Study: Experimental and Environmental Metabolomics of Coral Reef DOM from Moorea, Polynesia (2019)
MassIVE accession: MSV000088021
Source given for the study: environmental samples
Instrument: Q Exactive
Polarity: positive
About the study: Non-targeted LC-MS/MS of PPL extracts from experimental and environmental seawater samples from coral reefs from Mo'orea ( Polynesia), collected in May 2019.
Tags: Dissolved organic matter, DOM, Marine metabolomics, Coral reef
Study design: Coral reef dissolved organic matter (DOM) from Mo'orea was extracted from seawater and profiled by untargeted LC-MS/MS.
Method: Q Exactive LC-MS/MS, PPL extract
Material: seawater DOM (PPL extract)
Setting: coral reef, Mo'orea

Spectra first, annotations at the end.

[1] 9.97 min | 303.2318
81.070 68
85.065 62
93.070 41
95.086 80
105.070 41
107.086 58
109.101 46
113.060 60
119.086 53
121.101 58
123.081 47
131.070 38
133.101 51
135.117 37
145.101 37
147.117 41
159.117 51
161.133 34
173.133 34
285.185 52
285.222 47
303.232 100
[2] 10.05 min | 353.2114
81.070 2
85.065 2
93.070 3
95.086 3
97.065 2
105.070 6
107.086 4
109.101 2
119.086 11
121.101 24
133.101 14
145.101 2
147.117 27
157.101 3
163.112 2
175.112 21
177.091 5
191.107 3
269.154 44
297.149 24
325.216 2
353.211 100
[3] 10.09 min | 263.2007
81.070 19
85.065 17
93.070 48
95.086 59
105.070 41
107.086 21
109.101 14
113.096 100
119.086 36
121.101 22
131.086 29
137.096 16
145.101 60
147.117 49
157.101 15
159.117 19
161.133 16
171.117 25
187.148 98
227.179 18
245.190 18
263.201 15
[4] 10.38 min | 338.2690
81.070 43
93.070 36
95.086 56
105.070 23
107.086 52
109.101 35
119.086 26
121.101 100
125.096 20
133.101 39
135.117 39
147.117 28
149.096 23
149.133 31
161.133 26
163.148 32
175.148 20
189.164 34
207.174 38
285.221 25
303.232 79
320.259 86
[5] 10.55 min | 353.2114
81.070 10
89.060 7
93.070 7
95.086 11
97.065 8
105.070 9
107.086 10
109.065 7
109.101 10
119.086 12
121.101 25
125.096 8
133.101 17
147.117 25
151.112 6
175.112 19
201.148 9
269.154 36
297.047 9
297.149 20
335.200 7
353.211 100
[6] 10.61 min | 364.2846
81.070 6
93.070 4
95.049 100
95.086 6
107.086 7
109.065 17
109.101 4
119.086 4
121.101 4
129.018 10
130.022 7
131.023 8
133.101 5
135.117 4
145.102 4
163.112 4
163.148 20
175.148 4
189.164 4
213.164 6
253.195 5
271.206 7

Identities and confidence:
1 (303.2318): Composition C20H31O2+; not identified further.
2 (353.2114): Composition C23H29O3+; not identified further. (p = 0.98)
3 (263.2007): Composition C17H27O2+; not identified further.
4 (338.2690): Composition C20H36NO3+; not identified further.
5 (353.2114): Composition C23H29O3+; not identified further. (p = 0.98)
6 (364.2846): Composition C22H38NO3+; not identified further. (p = 0.92)
